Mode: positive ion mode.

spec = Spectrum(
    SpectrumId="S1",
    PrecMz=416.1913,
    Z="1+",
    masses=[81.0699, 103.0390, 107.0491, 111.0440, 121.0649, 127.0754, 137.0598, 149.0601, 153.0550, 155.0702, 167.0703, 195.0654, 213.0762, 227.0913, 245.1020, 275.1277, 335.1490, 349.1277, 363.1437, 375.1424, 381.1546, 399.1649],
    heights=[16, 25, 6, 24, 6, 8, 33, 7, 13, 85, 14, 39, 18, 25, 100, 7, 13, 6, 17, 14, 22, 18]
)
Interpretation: C19H30NO9+; most likely C19H26O9 as [M+NH4]+. No structure assigned. Estimated probability 0.96. It comes off at 469 s.

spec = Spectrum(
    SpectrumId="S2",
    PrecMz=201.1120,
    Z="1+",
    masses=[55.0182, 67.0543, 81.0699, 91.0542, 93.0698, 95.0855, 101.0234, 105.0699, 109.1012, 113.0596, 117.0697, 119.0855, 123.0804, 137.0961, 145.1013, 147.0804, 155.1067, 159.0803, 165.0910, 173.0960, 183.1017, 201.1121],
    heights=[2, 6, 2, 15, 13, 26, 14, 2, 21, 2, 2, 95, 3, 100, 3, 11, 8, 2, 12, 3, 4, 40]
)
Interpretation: Composition C10H17O4+; not identified further. Estimated probability 1.00. It comes off at 446 s.

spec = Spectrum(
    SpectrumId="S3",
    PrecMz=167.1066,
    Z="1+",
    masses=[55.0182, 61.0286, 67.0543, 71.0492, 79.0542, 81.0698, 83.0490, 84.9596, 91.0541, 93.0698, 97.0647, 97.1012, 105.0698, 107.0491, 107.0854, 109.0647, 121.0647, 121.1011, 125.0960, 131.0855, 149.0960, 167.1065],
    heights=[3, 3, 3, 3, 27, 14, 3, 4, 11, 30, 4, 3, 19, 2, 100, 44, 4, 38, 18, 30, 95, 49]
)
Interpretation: Composition C10H15O2+; not identified further. Estimated probability 1.00. It comes off at 444 s.

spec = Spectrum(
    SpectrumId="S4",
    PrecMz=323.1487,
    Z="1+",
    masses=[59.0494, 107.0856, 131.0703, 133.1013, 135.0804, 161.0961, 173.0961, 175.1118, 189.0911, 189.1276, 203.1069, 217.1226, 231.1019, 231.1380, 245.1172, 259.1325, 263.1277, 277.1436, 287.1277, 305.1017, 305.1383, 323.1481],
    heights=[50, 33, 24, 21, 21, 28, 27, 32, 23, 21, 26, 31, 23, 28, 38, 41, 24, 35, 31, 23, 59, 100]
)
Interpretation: C17H23O6+; most likely C17H22O6 as [M+H]+. No structure assigned. Estimated probability 0.91. It comes off at 466 s.

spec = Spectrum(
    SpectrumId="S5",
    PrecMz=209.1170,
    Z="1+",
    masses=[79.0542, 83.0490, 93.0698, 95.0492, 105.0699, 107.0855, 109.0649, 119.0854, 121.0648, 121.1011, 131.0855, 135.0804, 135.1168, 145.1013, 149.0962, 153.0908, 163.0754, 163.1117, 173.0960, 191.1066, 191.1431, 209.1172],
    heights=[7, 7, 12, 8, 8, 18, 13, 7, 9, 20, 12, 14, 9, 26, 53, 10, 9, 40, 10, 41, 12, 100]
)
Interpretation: Composition C12H17O3+; not identified further. Estimated probability 0.99. It comes off at 474 s.

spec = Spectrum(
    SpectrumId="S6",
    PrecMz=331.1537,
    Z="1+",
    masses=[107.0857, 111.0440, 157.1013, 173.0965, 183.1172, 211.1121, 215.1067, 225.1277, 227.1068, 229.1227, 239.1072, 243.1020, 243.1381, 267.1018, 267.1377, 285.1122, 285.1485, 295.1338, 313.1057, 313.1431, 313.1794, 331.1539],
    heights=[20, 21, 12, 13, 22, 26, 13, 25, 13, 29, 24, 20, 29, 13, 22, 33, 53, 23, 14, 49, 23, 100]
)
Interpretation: Composition C19H23O5+; not identified further. Estimated probability 1.00. It comes off at 463 s.

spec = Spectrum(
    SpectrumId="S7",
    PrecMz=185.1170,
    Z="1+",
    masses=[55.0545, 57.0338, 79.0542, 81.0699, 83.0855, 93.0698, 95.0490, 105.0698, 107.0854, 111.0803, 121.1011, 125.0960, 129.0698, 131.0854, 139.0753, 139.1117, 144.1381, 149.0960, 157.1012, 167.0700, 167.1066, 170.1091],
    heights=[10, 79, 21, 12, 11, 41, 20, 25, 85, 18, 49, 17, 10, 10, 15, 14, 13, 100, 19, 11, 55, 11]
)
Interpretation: Composition C10H17O3+; not identified further. Estimated probability 0.99. It comes off at 473 s.

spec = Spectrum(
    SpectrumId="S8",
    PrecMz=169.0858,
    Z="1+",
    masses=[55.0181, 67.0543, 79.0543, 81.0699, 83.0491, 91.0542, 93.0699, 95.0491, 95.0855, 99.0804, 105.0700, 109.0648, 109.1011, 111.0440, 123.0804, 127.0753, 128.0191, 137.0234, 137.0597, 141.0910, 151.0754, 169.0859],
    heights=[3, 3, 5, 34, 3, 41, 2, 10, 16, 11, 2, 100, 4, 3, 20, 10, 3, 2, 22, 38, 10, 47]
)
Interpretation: Composition C9H13O3+; not identified further. Estimated probability 1.00. It comes off at 462 s.

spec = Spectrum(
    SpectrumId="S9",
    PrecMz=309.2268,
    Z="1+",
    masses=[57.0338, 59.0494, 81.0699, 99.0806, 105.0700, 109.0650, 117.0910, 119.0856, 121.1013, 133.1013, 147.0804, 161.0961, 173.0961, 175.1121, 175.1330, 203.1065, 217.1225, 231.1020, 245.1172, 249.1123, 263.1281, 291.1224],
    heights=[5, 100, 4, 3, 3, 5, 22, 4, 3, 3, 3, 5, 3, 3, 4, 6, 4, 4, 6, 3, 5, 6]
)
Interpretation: C15H33O6+; most likely C15H32O6 as [M+H]+. No structure assigned. Likely class: Organooxygen compounds. Estimated probability 0.91. It comes off at 452 s.
Possible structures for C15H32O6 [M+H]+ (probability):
- PPG (5), CC(O)COC(C)COC(C)COC(C)COC(C)CO: 28%
- CC(O)COCC(C)OC(C)COCC(C)OC(C)CO: 8%
- CC(O)COC(C)COCC(C)OCC(C)OCC(C)O: 4%
- OCCCOCCCOCCCOCCCOCCCO: 3%
- other: 57%

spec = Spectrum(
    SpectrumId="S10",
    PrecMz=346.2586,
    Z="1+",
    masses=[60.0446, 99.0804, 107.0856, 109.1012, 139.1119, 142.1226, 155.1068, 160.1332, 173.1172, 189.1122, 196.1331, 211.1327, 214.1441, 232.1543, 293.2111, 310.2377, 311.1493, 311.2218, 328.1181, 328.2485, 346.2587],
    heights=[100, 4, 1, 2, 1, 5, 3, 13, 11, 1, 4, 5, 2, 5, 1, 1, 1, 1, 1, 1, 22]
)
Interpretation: C18H36NO5+ fits the precursor and fragments; [M+H]+ of C18H35NO5. Structure not assigned. It comes off at 468 s.

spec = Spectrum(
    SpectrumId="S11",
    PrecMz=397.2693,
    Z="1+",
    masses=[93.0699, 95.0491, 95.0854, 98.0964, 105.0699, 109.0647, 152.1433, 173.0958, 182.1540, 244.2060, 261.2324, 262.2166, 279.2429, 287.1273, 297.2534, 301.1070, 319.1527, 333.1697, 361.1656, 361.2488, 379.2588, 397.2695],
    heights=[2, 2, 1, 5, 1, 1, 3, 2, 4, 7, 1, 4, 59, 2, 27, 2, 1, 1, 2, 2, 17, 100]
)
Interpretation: Tentative composition C21H37N2O5+. Estimated probability 0.57. It comes off at 471 s.

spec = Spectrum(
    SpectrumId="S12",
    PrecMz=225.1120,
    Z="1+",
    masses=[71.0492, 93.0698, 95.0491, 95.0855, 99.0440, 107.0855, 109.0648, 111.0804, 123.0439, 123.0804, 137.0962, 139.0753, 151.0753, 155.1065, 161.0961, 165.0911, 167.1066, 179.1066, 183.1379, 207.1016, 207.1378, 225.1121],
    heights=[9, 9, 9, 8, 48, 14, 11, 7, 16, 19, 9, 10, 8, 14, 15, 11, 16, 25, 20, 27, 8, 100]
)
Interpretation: Composition C12H17O4+; not identified further. Estimated probability 1.00. It comes off at 456 s.

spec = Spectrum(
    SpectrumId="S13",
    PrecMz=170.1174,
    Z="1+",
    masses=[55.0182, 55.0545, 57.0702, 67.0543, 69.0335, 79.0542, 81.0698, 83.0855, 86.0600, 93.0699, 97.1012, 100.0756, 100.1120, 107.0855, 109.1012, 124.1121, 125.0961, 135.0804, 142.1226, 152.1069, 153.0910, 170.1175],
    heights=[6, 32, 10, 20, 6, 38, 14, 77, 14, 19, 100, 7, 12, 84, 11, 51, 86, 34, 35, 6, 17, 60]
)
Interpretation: Composition C9H16NO2+; not identified further. Possibly formed in the source. Estimated probability 1.00. It comes off at 472 s.

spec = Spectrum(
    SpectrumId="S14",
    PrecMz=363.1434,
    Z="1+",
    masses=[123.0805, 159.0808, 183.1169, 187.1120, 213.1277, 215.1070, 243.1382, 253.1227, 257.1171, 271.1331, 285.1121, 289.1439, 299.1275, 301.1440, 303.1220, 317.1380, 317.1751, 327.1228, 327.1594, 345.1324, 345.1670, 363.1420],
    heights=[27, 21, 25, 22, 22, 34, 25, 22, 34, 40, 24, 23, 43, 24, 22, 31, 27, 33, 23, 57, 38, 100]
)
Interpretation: Composition C19H23O7+; not identified further. Estimated probability 0.99. It comes off at 474 s.

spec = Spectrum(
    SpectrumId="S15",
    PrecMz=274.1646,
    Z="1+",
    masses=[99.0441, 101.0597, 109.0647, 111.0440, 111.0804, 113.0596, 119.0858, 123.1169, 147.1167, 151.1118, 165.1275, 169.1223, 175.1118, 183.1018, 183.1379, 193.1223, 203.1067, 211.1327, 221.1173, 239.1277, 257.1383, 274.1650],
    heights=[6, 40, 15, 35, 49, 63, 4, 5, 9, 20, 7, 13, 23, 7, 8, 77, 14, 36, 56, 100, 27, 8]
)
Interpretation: Composition C13H24NO5+; not identified further. Estimated probability 1.00. It comes off at 448 s.

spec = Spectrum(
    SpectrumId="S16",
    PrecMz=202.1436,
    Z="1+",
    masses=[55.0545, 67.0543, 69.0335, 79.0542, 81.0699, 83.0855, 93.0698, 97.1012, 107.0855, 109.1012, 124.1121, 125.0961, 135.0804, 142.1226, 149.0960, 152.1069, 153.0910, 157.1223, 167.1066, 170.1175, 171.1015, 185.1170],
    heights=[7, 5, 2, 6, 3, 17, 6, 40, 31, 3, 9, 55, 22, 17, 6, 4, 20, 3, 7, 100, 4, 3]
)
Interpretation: Composition C10H20NO3+; not identified further. Likely class: Fatty Acyls. Estimated probability 1.00. It comes off at 471 s.

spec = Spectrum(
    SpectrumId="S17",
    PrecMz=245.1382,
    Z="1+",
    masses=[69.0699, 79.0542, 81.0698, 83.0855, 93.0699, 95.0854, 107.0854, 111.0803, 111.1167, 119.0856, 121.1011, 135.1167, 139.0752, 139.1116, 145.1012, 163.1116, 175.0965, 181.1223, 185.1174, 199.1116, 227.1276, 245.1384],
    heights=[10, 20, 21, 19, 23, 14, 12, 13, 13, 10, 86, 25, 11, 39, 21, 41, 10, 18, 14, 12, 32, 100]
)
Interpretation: C12H21O5+; most likely C12H20O5 as [M+H]+. No structure assigned. Estimated probability 0.92. It comes off at 464 s.
Possible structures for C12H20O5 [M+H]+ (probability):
- Pandangolide 1a, CC1CCCCCC(O)C(=O)C(O)CC(=O)O1: 6%
- 6-[5-(carboxymethyl)oxolan-2-yl]hexanoic acid, O=C(O)CCCCCC1CCC(CC(=O)O)O1: 5%
- O=C(O)CCCCCCCC1OC(=O)CC1O: 3%
- other: 86%

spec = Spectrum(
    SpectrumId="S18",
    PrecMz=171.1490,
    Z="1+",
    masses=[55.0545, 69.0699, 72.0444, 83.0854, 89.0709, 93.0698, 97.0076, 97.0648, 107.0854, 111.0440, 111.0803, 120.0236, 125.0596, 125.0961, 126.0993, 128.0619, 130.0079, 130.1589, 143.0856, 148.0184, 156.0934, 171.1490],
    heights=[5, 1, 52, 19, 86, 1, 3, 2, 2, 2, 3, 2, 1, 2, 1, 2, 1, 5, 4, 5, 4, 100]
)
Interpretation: C9H19N2O+; most likely C9H18N2O as [M+H]+. No structure assigned. Estimated probability 0.92. It comes off at 479 s.
Possible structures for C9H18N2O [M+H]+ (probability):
- 3-Cyclohexyl-1,1-dimethylurea, CN(C)C(=O)NC1CCCCC1: 50%
- other: 50%

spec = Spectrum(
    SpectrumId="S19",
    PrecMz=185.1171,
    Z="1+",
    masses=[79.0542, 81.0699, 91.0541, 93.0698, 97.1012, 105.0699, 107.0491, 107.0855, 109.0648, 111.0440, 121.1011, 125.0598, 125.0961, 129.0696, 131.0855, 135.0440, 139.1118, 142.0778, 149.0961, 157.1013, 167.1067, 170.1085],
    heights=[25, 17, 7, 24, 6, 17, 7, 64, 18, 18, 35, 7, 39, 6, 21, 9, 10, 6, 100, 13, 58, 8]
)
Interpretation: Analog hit: 3-hydroxy-4-decenoic acid | CCCCCC=CC(O)CC(=O)O | [M+H-H2O]+ | delta +15.9949 | +O. That gives C10H17O3+. Treat the relationship as a lead only. It comes off at 451 s.

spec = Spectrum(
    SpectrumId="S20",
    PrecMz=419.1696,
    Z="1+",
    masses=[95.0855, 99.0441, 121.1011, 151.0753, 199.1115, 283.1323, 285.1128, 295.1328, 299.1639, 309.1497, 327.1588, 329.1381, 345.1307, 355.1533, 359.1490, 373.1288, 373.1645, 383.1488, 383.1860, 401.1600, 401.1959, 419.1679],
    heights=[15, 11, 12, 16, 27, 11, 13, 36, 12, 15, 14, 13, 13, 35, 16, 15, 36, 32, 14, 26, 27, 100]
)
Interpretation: Composition C22H27O8+; not identified further. Estimated probability 0.99. It comes off at 459 s.

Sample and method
Listed for the study as a whole: Synechococcus, environmental samples
Acquired on: Q Exactive
Preparation in this study: Positive mode LC-MS/MS on a Q Exactive; marine dissolved organic matter and algal extracts.
Method: positive mode MS/MS, Q Exactive
Project: DOM Interlab-LCMS 2021 - lab22
